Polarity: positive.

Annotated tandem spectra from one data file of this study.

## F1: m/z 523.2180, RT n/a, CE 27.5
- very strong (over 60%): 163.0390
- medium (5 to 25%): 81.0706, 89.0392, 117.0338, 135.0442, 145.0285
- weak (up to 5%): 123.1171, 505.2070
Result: Composition C26H35O11+; not identified further. Class: Organooxygen compounds. (p = 1.00).
Peaks: 163.0390: C9H7O3+ | 145.0285: C9H5O2+ | 135.0442: C8H7O2+ | 117.0338: C8H5O+ | 89.0392: C7H5+ | 81.0706: C6H9+

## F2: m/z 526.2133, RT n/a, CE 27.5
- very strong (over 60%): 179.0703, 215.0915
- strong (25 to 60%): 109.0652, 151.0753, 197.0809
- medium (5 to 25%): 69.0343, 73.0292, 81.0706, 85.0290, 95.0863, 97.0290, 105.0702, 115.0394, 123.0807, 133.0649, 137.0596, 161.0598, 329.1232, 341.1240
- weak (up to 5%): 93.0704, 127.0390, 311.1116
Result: Ion C21H36NO14+, likely [M+NH4]+ of C21H32O14; structure open. (p = 1.00).
Peaks: 329.1232: C15H21O8+ | 215.0915: C10H15O5+ | 197.0809: C10H13O4+ | 179.0703: C10H11O3+ | 161.0598: C10H9O2+ | 151.0753: C9H11O2+ | 137.0596: C8H9O2+ | 133.0649: C9H9O+ | 127.0390: C6H7O3+ | 123.0807: C8H11O+ | 115.0394: C5H7O3+ | 109.0652: C7H9O+ | 105.0702: C8H9+ | 97.0290: C5H5O2+ | 95.0863: C7H11+ | 93.0704: C7H9+ | 85.0290: C4H5O2+ | 81.0706: C6H9+ | 73.0292: C3H5O2+ | 69.0343: C4H5O+

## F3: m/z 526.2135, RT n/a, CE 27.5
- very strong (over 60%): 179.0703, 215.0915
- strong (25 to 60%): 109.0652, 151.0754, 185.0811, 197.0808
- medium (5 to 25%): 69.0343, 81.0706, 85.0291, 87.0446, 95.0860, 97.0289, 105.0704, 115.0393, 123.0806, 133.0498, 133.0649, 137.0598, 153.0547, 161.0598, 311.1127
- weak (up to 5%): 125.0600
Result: Ion C21H36NO14+, likely [M+NH4]+ of C21H32O14; structure open. (p = 0.99).
Peaks: 215.0915: C10H15O5+ | 197.0808: C10H13O4+ | 185.0811: C9H13O4+ | 179.0703: C10H11O3+ | 161.0598: C10H9O2+ | 153.0547: C8H9O3+ | 151.0754: C9H11O2+ | 137.0598: C8H9O2+ | 133.0649: C9H9O+ | 133.0498: C5H9O4+ | 125.0600: C7H9O2+ | 123.0806: C8H11O+ | 115.0393: C5H7O3+ | 109.0652: C7H9O+ | 105.0704: C8H9+ | 97.0289: C5H5O2+ | 95.0860: C7H11+ | 87.0446: C4H7O2+ | 85.0291: C4H5O2+ | 81.0706: C6H9+ | 69.0343: C4H5O+

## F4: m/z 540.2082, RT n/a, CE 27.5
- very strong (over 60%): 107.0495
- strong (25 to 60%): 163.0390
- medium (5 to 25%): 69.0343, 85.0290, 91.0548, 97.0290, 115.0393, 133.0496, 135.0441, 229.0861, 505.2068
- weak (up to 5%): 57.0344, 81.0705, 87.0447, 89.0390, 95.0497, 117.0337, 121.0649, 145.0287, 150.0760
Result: Ion C25H34NO12+, likely [M+NH4]+ of C25H30O12; structure open. (p = 0.95).
Chance of each structure for C25H30O12 [M+NH4]+: O=C(OCc1ccccc1OC1OC(COC2OCC(O)(CO)C2O)C(O)C(O)C1O)c1ccccc1 (in silico) (12%) | none of these (88%)
Peaks: 229.0861: C14H13O3+ | 163.0390: C9H7O3+ | 145.0287: C9H5O2+ | 135.0441: C8H7O2+ | 133.0496: C5H9O4+ | 115.0393: C5H7O3+ | 107.0495: C7H7O+ | 97.0290: C5H5O2+ | 91.0548: C7H7+ | 87.0447: C4H7O2+ | 85.0290: C4H5O2+ | 69.0343: C4H5O+

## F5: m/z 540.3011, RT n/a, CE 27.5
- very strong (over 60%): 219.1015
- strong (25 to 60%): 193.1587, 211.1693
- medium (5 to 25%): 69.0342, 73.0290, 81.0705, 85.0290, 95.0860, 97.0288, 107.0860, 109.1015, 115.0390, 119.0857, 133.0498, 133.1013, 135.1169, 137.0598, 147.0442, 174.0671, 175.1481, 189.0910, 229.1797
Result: Ion C24H46NO12+, likely [M+NH4]+ of C24H42O12; structure open. (p = 0.98).
Peaks: 229.1797: C13H25O3+ | 219.1015: C13H15O3+ | 211.1693: C13H23O2+ | 193.1587: C13H21O+ | 189.0910: C12H13O2+ | 175.1481: C13H19+ | 174.0671: C11H10O2+• | 147.0442: C9H7O2+ | 137.0598: C8H9O2+ | 135.1169: C10H15+ | 133.1013: C10H13+ | 133.0498: C5H9O4+ | 119.0857: C9H11+ | 115.0390: C5H7O3+ | 109.1015: C8H13+ | 107.0860: C8H11+ | 97.0288: C5H5O2+ | 95.0860: C7H11+ | 85.0290: C4H5O2+ | 81.0705: C6H9+ | 73.0290: C3H5O2+ | 69.0342: C4H5O+

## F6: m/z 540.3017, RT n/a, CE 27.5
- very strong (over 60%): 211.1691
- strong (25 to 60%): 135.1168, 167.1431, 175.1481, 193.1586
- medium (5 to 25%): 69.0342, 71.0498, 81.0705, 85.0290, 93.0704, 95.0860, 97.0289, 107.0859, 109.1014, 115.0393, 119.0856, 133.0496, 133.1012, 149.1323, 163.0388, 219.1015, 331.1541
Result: Ion C24H46NO12+, likely [M+NH4]+ of C24H42O12; structure open. (p = 0.97).
Peaks: 219.1015: C13H15O3+ | 211.1691: C13H23O2+ | 193.1586: C13H21O+ | 175.1481: C13H19+ | 167.1431: C11H19O+ | 163.0388: C9H7O3+ | 149.1323: C11H17+ | 135.1168: C10H15+ | 133.1012: C10H13+ | 133.0496: C5H9O4+ | 119.0856: C9H11+ | 115.0393: C5H7O3+ | 109.1014: C8H13+ | 107.0859: C8H11+ | 97.0289: C5H5O2+ | 95.0860: C7H11+ | 93.0704: C7H9+ | 85.0290: C4H5O2+ | 81.0705: C6H9+ | 71.0498: C4H7O+ | 69.0342: C4H5O+

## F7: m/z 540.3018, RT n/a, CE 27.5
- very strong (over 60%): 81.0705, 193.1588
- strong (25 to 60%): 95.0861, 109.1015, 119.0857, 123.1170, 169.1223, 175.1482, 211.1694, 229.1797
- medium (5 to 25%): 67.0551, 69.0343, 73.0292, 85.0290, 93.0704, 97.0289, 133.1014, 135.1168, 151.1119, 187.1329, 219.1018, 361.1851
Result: Ion C24H46NO12+, likely [M+NH4]+ of C24H42O12; structure open. (p = 0.94).
Peaks: 229.1797: C13H25O3+ | 219.1018: C13H15O3+ | 211.1694: C13H23O2+ | 193.1588: C13H21O+ | 187.1329: C10H19O3+ | 175.1482: C13H19+ | 169.1223: C10H17O2+ | 151.1119: C10H15O+ | 135.1168: C10H15+ | 133.1014: C10H13+ | 123.1170: C9H15+ | 119.0857: C9H11+ | 109.1015: C8H13+ | 97.0289: C5H5O2+ | 95.0861: C7H11+ | 93.0704: C7H9+ | 85.0290: C4H5O2+ | 81.0705: C6H9+ | 73.0292: C3H5O2+ | 69.0343: C4H5O+ | 67.0551: C5H7+

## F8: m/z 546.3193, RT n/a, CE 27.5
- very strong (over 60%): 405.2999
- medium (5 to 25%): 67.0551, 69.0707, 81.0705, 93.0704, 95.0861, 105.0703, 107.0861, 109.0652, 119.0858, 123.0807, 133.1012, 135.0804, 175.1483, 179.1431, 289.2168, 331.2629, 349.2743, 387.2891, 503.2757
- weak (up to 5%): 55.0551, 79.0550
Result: Composition C27H49NO8P+; not identified further. Class: Glycerophospholipids. (p = 0.96).
Peaks: 405.2999: C25H41O4+ | 387.2891: C25H39O3+ | 349.2743: C22H37O3+ | 331.2629: C22H35O2+ | 289.2168: C19H29O2+ | 179.1431: C12H19O+ | 175.1483: C13H19+ | 135.0804: C9H11O+ | 133.1012: C10H13+ | 123.0807: C8H11O+ | 119.0858: C9H11+ | 109.0652: C7H9O+ | 107.0861: C8H11+ | 105.0703: C8H9+ | 95.0861: C7H11+ | 93.0704: C7H9+ | 81.0705: C6H9+ | 79.0550: C6H7+ | 69.0707: C5H9+ | 67.0551: C5H7+ | 55.0551: C4H7+

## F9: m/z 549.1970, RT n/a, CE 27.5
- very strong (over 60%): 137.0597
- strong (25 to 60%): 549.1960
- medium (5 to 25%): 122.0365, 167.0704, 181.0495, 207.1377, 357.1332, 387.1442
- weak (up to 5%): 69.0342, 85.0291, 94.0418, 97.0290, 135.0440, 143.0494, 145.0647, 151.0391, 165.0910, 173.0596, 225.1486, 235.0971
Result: Composition C27H33O12+; not identified further. Class: Lignan glycosides. (p = 1.00).
Peaks: 549.1960: precursor | 387.1442: C21H23O7+ | 357.1332: C20H21O6+ | 225.1486: C13H21O3+ | 207.1377: C13H19O2+ | 181.0495: C9H9O4+ | 167.0704: C9H11O3+ | 165.0910: C10H13O2+ | 137.0597: C8H9O2+ | 85.0291: C4H5O2+

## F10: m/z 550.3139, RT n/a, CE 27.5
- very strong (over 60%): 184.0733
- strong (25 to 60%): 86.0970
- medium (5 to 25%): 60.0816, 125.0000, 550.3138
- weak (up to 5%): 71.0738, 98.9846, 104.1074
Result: Composition C26H49NO9P+; not identified further. Class: Glycerophospholipids. (p = 0.93).
Peaks: 550.3138: precursor | 184.0733: C5H15NO4P+ | 125.0000: C2H6O4P+ | 104.1074: C5H14NO+ | 86.0970: C5H12N+ | 60.0816: C3H10N+

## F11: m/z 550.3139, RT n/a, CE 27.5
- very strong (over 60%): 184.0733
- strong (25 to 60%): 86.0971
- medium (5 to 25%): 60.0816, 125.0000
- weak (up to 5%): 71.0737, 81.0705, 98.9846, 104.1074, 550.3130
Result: Composition C26H49NO9P+; not identified further. Class: Glycerophospholipids. (p = 0.93).
Peaks: 550.3130: precursor | 184.0733: C5H15NO4P+ | 125.0000: C2H6O4P+ | 86.0971: C5H12N+ | 60.0816: C3H10N+

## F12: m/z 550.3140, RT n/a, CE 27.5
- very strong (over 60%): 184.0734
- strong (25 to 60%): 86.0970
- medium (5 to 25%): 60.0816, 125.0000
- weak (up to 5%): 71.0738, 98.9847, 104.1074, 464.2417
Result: Composition C26H49NO9P+; not identified further. Class: Glycerophospholipids. (p = 0.93).
Peaks: 184.0734: C5H15NO4P+ | 125.0000: C2H6O4P+ | 86.0970: C5H12N+ | 60.0816: C3H10N+

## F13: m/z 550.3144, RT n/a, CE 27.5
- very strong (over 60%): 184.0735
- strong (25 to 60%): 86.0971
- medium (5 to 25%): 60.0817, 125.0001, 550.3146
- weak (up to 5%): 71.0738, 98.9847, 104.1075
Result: Composition C26H49NO9P+; not identified further. (p = 0.93).
Peaks: 550.3146: precursor | 184.0735: C5H15NO4P+ | 125.0001: C2H6O4P+ | 104.1075: C5H14NO+ | 86.0971: C5H12N+ | 60.0817: C3H10N+

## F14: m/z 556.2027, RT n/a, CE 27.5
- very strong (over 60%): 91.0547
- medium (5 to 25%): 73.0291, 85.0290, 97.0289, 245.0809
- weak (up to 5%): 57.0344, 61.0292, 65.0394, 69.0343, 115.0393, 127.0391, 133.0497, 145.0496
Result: Ion C25H34NO13+, likely [M+NH4]+ of C25H30O13; structure open. (p = 1.00).
Chance of each structure for C25H30O13 [M+NH4]+: O=C(OCc1ccccc1)c1cc(O)ccc1OC1OC(COC2OCC(O)C(O)C2O)C(O)C(O)C1O (in silico) (8%) | O=C(OCc1ccccc1)c1c(O)cccc1OC1OC(COC2OCC(O)C(O)C2O)C(O)C(O)C1O (in silico) (5%) | O=C(OCc1ccccc1)c1ccc(OC2OC(COC3OCC(O)C(O)C3O)C(O)C(O)C2O)cc1O (4%) | none of these (83%)
Peaks: 245.0809: C14H13O4+ | 133.0497: C5H9O4+ | 115.0393: C5H7O3+ | 97.0289: C5H5O2+ | 91.0547: C7H7+ | 85.0290: C4H5O2+ | 73.0291: C3H5O2+ | 69.0343: C4H5O+

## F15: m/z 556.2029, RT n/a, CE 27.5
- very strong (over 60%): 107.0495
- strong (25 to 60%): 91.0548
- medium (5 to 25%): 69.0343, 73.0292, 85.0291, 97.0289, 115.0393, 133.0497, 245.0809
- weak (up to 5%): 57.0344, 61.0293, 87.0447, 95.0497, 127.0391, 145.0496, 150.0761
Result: Ion C25H34NO13+, likely [M+NH4]+ of C25H30O13; structure open. (p = 0.98).
Peaks: 245.0809: C14H13O4+ | 145.0496: C6H9O4+ | 133.0497: C5H9O4+ | 115.0393: C5H7O3+ | 107.0495: C7H7O+ | 97.0289: C5H5O2+ | 91.0548: C7H7+ | 87.0447: C4H7O2+ | 85.0291: C4H5O2+ | 73.0292: C3H5O2+ | 69.0343: C4H5O+ | 57.0344: C3H5O+

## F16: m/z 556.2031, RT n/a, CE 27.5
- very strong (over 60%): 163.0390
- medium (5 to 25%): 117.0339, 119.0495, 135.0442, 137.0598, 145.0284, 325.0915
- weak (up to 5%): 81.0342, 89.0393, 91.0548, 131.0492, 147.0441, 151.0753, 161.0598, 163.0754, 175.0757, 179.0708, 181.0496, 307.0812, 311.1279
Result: Ion C25H34NO13+, likely [M+NH4]+ of C25H30O13; structure open. (p = 0.94).
Peaks: 325.0915: C15H17O8+ | 181.0496: C9H9O4+ | 163.0390: C9H7O3+ | 145.0284: C9H5O2+ | 137.0598: C8H9O2+ | 135.0442: C8H7O2+ | 119.0495: C8H7O+ | 117.0339: C8H5O+ | 91.0548: C7H7+

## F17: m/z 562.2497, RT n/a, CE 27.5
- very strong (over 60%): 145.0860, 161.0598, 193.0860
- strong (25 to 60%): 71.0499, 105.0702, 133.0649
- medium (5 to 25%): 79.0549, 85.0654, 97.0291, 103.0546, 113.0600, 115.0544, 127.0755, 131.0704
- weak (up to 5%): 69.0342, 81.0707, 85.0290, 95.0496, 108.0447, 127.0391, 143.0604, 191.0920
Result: Ion C25H40NO13+, likely [M+NH4]+ of C25H36O13; structure open. (p = 0.82).
Peaks: 193.0860: C11H13O3+ | 191.0920: C8H15O5+ | 161.0598: C10H9O2+ | 145.0860: C7H13O3+ | 133.0649: C9H9O+ | 131.0704: C6H11O3+ | 127.0755: C7H11O2+ | 115.0544: C9H7+ | 113.0600: C6H9O2+ | 105.0702: C8H9+ | 103.0546: C8H7+ | 97.0291: C5H5O2+ | 85.0654: C5H9O+ | 79.0549: C6H7+ | 71.0499: C4H7O+

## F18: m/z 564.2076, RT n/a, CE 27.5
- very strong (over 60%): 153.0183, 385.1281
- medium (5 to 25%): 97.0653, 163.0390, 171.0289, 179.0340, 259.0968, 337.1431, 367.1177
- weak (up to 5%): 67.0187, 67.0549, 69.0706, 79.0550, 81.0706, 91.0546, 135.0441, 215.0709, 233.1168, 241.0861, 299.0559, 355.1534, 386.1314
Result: Ion C27H34NO12+, likely [M+NH4]+ of C27H30O12; structure open. (p = 0.99).
Peaks: 385.1281: C21H21O7+ | 367.1177: C21H19O6+ | 337.1431: C21H21O4+ | 259.0968: C15H15O4+ | 215.0709: C13H11O3+ | 179.0340: C9H7O4+ | 171.0289: C7H7O5+ | 163.0390: C9H7O3+ | 153.0183: C7H5O4+ | 97.0653: C6H9O+ | 79.0550: C6H7+

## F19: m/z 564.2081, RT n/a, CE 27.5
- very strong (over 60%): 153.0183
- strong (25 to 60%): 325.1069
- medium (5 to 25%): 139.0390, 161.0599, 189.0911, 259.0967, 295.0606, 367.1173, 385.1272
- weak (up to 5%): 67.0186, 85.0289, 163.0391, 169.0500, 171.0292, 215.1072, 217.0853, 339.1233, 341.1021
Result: Ion C27H34NO12+, likely [M+NH4]+ of C27H30O12; structure open. (p = 0.97).
Peaks: 367.1173: C21H19O6+ | 339.1233: C20H19O5+ | 325.1069: C19H17O5+ | 295.0606: C17H11O5+ | 259.0967: C15H15O4+ | 189.0911: C12H13O2+ | 171.0292: C7H7O5+ | 161.0599: C10H9O2+ | 153.0183: C7H5O4+ | 139.0390: C7H7O3+

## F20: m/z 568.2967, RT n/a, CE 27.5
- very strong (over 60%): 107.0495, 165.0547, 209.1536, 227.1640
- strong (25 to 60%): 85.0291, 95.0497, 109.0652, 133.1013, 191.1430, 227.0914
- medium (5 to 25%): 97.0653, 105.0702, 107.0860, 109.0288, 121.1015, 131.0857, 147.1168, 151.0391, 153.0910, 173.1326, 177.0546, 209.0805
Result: Ion C25H46NO13+, likely [M+NH4]+ of C25H42O13; structure open. (p = 1.00).
Peaks: 227.1640: C13H23O3+ | 227.0914: C11H15O5+ | 209.1536: C13H21O2+ | 209.0805: C11H13O4+ | 191.1430: C13H19O+ | 177.0546: C10H9O3+ | 173.1326: C13H17+ | 165.0547: C9H9O3+ | 153.0910: C9H13O2+ | 151.0391: C8H7O3+ | 147.1168: C11H15+ | 133.1013: C10H13+ | 131.0857: C10H11+ | 121.1015: C9H13+ | 109.0652: C7H9O+ | 109.0288: C6H5O2+ | 107.0860: C8H11+ | 107.0495: C7H7O+ | 105.0702: C8H9+ | 97.0653: C6H9O+ | 95.0497: C6H7O+ | 85.0291: C4H5O2+

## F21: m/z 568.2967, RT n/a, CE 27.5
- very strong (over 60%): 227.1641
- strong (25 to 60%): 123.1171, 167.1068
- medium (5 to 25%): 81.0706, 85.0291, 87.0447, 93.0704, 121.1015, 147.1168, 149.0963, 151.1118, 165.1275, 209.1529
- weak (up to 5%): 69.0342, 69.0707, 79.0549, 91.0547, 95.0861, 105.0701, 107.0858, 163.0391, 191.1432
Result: Ion C25H46NO13+, likely [M+NH4]+ of C25H42O13; structure open. (p = 0.96).
Peaks: 227.1641: C13H23O3+ | 167.1068: C10H15O2+ | 165.1275: C11H17O+ | 151.1118: C10H15O+ | 149.0963: C10H13O+ | 147.1168: C11H15+ | 123.1171: C9H15+ | 121.1015: C9H13+ | 93.0704: C7H9+ | 87.0447: C4H7O2+ | 85.0291: C4H5O2+ | 81.0706: C6H9+

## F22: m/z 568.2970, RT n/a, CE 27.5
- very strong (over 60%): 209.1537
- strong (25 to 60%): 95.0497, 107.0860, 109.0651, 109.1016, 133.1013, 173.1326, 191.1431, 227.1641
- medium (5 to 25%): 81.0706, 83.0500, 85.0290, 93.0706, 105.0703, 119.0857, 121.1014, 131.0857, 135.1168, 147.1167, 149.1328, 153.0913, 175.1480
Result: Ion C25H46NO13+, likely [M+NH4]+ of C25H42O13; structure open. (p = 0.99).
Peaks: 227.1641: C13H23O3+ | 209.1537: C13H21O2+ | 191.1431: C13H19O+ | 175.1480: C13H19+ | 173.1326: C13H17+ | 153.0913: C9H13O2+ | 149.1328: C11H17+ | 147.1167: C11H15+ | 135.1168: C10H15+ | 133.1013: C10H13+ | 131.0857: C10H11+ | 121.1014: C9H13+ | 119.0857: C9H11+ | 109.1016: C8H13+ | 109.0651: C7H9O+ | 107.0860: C8H11+ | 105.0703: C8H9+ | 95.0497: C6H7O+ | 93.0706: C7H9+ | 85.0290: C4H5O2+ | 83.0500: C5H7O+ | 81.0706: C6H9+

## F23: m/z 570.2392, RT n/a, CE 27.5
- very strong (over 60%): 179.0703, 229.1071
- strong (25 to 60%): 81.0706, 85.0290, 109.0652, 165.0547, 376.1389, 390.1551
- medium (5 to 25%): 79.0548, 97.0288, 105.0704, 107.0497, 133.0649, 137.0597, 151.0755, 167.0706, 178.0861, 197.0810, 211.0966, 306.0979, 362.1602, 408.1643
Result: Composition C23H40NO15+; not identified further. (p = 1.00).
Peaks: 408.1643: C17H28O11+• | 390.1551: C20H24NO7+ | 306.0979: C15H16NO6+ | 229.1071: C11H17O5+ | 211.0966: C11H15O4+ | 197.0810: C10H13O4+ | 179.0703: C10H11O3+ | 178.0861: C10H12NO2+ | 167.0706: C9H11O3+ | 165.0547: C9H9O3+ | 151.0755: C9H11O2+ | 137.0597: C8H9O2+ | 133.0649: C9H9O+ | 109.0652: C7H9O+ | 107.0497: C7H7O+ | 105.0704: C8H9+ | 97.0288: C5H5O2+ | 85.0290: C4H5O2+ | 81.0706: C6H9+ | 79.0548: C6H7+

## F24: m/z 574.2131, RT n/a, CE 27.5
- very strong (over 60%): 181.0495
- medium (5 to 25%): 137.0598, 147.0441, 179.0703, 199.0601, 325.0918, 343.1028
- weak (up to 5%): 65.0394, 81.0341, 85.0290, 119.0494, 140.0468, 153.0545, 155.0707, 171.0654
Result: Ion C25H36NO14+, likely [M+NH4]+ of C25H32O14; structure open. (p = 0.97).
Peaks: 343.1028: C15H19O9+ | 325.0918: C15H17O8+ | 199.0601: C9H11O5+ | 181.0495: C9H9O4+ | 179.0703: C10H11O3+ | 147.0441: C9H7O2+ | 137.0598: C8H9O2+

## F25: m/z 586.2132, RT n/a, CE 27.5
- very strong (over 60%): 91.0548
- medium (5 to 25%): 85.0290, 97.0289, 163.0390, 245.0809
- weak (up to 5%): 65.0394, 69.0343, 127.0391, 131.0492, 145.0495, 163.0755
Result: Ion C26H36NO14+, likely [M+NH4]+ of C26H32O14; structure open. (p = 0.96).
Peaks: 245.0809: C14H13O4+ | 163.0390: C9H7O3+ | 145.0495: C6H9O4+ | 131.0492: C9H7O+ | 97.0289: C5H5O2+ | 91.0548: C7H7+ | 85.0290: C4H5O2+
